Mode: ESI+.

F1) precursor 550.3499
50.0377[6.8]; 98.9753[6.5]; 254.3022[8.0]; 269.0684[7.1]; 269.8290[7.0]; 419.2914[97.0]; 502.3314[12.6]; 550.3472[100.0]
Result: No annotation. RT = 8.8 min

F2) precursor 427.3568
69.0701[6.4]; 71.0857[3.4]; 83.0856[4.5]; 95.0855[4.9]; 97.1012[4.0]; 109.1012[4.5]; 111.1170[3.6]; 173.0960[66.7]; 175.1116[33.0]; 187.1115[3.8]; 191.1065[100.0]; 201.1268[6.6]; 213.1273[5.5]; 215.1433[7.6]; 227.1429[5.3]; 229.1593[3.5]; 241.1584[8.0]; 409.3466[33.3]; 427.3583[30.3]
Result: C29H47O2+; most likely C29H46O2 as [M+H]+. No structure assigned. Likely class: Steroids and steroid derivatives. RT = 8.9 min.
Possible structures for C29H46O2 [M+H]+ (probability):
  0.31 CCC(CCC(C)C1CCC2C3=C(CCC21C)C1(C)CCC(O)CC1=CC3=O)C(C)C
  0.69 something else
Peaks:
  427.3583 C29H47O2+ precursor
  409.3466 C29H45O+ (H2O lost)
  241.1584 C17H21O+ (C12H26O lost)
  227.1429 C16H19O+
  215.1433 C15H19O+
  213.1273 C15H17O+
  201.1268 C14H17O+
  191.1065 C12H15O2+
  175.1116 C12H15O+
  173.0960 C12H13O+
  109.1012 C8H13+
  97.1012 C7H13+
  95.0855 C7H11+
  83.0856 C6H11+
  69.0701 C5H9+

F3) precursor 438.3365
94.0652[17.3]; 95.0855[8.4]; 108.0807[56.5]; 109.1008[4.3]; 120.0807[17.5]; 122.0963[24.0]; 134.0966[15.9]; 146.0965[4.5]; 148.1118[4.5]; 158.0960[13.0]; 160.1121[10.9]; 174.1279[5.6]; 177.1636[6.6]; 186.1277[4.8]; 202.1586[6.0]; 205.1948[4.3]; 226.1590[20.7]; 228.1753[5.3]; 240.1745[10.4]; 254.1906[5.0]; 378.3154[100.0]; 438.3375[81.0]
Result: Composition C29H44NO2+; not identified further. RT = 9.0 min.
Peaks:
  438.3375 C29H44NO2+ precursor
  378.3154 C27H40N+ (C2H4O2 lost)
  254.1906 C18H24N+ (C11H20O2 lost)
  240.1745 C17H22N+ (C12H22O2 lost)
  228.1753 C16H22N+
  226.1590 C16H20N+
  205.1948 C15H25+
  202.1586 C14H20N+
  186.1277 C13H16N+
  177.1636 C13H21+
  174.1279 C12H16N+
  160.1121 C11H14N+
  158.0960 C11H12N+
  148.1118 C10H14N+
  146.0965 C10H12N+
  134.0966 C9H12N+
  122.0963 C8H12N+
  120.0807 C8H10N+
  109.1008 C8H13+
  108.0807 C7H10N+
  95.0855 C7H11+
  94.0652 C6H8N+

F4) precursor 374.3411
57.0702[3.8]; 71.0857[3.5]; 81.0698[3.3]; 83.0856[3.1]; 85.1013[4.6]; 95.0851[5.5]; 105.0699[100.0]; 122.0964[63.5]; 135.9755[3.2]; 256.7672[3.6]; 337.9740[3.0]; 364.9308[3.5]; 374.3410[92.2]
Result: C25H44NO+; most likely C25H43NO as [M+H]+. No structure assigned. RT = 9.0 min.
Peaks:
  374.3410 C25H44NO+ precursor
  122.0964 C8H12N+
  105.0699 C8H9+
  95.0851 C7H11+
  85.1013 C6H13+

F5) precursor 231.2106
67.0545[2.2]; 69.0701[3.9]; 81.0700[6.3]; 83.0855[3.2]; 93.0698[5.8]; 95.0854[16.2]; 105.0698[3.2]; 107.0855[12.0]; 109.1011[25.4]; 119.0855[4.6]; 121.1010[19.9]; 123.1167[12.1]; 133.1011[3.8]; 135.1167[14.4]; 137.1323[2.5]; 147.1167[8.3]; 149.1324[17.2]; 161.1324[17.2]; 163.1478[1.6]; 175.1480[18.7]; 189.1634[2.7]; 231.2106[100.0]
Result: Composition C17H27+; not identified further. RT = 9.0 min.
Peaks:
  231.2106 C17H27+ precursor
  189.1634 C14H21+ (C3H6 lost)
  175.1480 C13H19+ (C4H8 lost)
  163.1478 C12H19+ (C5H8 lost)
  161.1324 C12H17+ (C5H10 lost)
  149.1324 C11H17+ (C6H10 lost)
  147.1167 C11H15+ (C6H12 lost)
  137.1323 C10H17+ (C7H10 lost)
  135.1167 C10H15+ (C7H12 lost)
  133.1011 C10H13+ (C7H14 lost)
  123.1167 C9H15+ (C8H12 lost)
  121.1010 C9H13+ (C8H14 lost)
  119.0855 C9H11+ (C8H16 lost)
  109.1011 C8H13+ (C9H14 lost)
  107.0855 C8H11+ (C9H16 lost)
  105.0698 C8H9+ (C9H18 lost)
  95.0854 C7H11+ (C10H16 lost)
  93.0698 C7H9+ (C10H18 lost)
  83.0855 C6H11+ (C11H16 lost)
  81.0700 C6H9+ (C11H18 lost)
  69.0701 C5H9+ (C12H18 lost)
  67.0545 C5H7+ (C12H20 lost)

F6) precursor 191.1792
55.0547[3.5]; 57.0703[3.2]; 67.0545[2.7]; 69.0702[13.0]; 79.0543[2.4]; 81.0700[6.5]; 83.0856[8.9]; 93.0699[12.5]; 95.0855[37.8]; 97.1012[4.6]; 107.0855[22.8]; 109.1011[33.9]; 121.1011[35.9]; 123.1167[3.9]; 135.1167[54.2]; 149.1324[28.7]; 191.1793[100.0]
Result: Composition C14H23+; not identified further. RT = 9.0 min.
Peaks:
  191.1793 C14H23+ precursor
  149.1324 C11H17+ (C3H6 lost)
  135.1167 C10H15+ (C4H8 lost)
  123.1167 C9H15+ (C5H8 lost)
  121.1011 C9H13+ (C5H10 lost)
  109.1011 C8H13+ (C6H10 lost)
  107.0855 C8H11+ (C6H12 lost)
  97.1012 C7H13+ (C7H10 lost)
  95.0855 C7H11+ (C7H12 lost)
  93.0699 C7H9+ (C7H14 lost)
  83.0856 C6H11+ (C8H12 lost)
  81.0700 C6H9+ (C8H14 lost)
  79.0543 C6H7+ (C8H16 lost)
  69.0702 C5H9+ (C9H14 lost)
  67.0545 C5H7+ (C9H16 lost)
  57.0703 C4H9+ (C10H14 lost)
  55.0547 C4H7+ (C10H16 lost)

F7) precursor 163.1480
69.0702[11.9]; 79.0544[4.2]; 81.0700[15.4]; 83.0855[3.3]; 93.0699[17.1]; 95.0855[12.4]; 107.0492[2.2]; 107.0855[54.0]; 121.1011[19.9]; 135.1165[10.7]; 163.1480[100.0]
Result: Composition C12H19+; not identified further. RT = 9.0 min.
Peaks:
  163.1480 C12H19+ precursor
  135.1165 C10H15+ (C2H4 lost)
  121.1011 C9H13+ (C3H6 lost)
  107.0855 C8H11+ (C4H8 lost)
  95.0855 C7H11+ (C5H8 lost)
  93.0699 C7H9+ (C5H10 lost)
  83.0855 C6H11+ (C6H8 lost)
  81.0700 C6H9+ (C6H10 lost)
  79.0544 C6H7+ (C6H12 lost)
  69.0702 C5H9+ (C7H10 lost)

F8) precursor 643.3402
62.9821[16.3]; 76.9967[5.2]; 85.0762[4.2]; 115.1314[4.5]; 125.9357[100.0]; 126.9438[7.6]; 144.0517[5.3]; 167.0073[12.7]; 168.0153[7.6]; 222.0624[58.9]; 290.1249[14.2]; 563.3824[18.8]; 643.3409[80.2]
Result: Unassigned. RT = 9.2 min

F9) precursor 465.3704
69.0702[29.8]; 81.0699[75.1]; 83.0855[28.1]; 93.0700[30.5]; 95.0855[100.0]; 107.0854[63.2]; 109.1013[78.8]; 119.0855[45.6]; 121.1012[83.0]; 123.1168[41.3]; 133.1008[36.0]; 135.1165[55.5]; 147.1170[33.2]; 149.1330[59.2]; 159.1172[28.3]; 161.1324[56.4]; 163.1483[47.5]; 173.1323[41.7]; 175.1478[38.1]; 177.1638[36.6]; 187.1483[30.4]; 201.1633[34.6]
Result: Unassigned. RT = 9.3 min

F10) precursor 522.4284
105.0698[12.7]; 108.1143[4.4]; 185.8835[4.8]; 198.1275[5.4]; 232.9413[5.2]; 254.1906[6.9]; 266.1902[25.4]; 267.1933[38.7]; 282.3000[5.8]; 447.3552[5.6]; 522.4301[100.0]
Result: Unassigned. RT = 9.8 min

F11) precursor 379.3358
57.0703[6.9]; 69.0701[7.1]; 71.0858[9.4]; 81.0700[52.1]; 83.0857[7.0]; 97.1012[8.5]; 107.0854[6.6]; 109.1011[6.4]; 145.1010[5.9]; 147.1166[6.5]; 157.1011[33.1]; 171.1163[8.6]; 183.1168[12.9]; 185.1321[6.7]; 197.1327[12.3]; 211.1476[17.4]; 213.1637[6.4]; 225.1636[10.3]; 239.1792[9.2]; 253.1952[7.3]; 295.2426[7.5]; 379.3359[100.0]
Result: Composition C28H43+; not identified further. RT = 9.8 min.
Peaks:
  379.3359 C28H43+ precursor
  295.2426 C22H31+ (C6H12 lost)
  253.1952 C19H25+ (C9H18 lost)
  239.1792 C18H23+ (C10H20 lost)
  225.1636 C17H21+ (C11H22 lost)
  213.1637 C16H21+ (C12H22 lost)
  211.1476 C16H19+ (C12H24 lost)
  197.1327 C15H17+ (C13H26 lost)
  185.1321 C14H17+ (C14H26 lost)
  183.1168 C14H15+ (C14H28 lost)
  171.1163 C13H15+
  157.1011 C12H13+
  147.1166 C11H15+
  145.1010 C11H13+
  109.1011 C8H13+
  107.0854 C8H11+
  97.1012 C7H13+
  83.0857 C6H11+
  81.0700 C6H9+
  71.0858 C5H11+
  69.0701 C5H9+
  57.0703 C4H9+

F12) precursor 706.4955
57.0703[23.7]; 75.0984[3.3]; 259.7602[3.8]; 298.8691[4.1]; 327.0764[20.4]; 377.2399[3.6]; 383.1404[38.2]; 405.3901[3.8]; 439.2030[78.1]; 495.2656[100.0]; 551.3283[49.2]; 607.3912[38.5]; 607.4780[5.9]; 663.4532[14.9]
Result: No confident match or formula. RT = 10.6 min

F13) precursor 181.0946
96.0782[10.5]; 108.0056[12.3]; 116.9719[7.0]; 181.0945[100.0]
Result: C7H14N2NaO2+; most likely C7H14N2O2 as [M+Na]+. No structure assigned. RT = 11.6 min.
Possible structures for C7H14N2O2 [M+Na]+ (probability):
  0.25 N-(diethylcarbamoyl)acetamide, CCN(CC)C(=O)NC(C)=O
  0.75 something else
Peaks:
  181.0945 C7H14N2NaO2+ precursor
  108.0056 C3H3NNaO2+ (C4H11N lost)
  96.0782 C4H11NNa+ (C3H3NO2 lost)

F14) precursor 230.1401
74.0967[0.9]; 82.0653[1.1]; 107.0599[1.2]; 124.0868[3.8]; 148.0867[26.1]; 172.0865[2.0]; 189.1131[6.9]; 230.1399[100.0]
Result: Composition C12H16N5+; not identified further. RT = 11.8 min.
Peaks:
  230.1399 C12H16N5+ precursor
  189.1131 C10H13N4+ (C2H3N lost)
  172.0865 C10H10N3+ (C2H6N2 lost)
  148.0867 C8H10N3+ (C4H6N2 lost)
  124.0868 C6H10N3+ (C6H6N2 lost)
  107.0599 C6H7N2+ (C6H9N3 lost)
  82.0653 C5H8N+ (C7H8N4 lost)

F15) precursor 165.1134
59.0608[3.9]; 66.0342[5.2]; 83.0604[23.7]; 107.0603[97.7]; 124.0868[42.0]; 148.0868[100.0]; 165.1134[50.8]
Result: Composition C8H13N4+; not identified further. RT = 11.8 min.
Peaks:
  165.1134 C8H13N4+ precursor
  148.0868 C8H10N3+ (NH3 lost)
  124.0868 C6H10N3+ (C2H3N lost)
  107.0603 C6H7N2+ (C2H6N2 lost)
  83.0604 C4H7N2+ (C4H6N2 lost)
  66.0342 C4H4N+ (C4H9N3 lost)

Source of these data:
Source given for the study: environmental samples
Acquired on: Q Exactive
Preparation in this study: Extraction in 7:3 MeOH:water (bulk) or 9:1 ethanol:water (swabs), Oasis HLB SPE, Vanquish UHPLC Kinetex C18, Q Exactive positive-mode DDA.
Method: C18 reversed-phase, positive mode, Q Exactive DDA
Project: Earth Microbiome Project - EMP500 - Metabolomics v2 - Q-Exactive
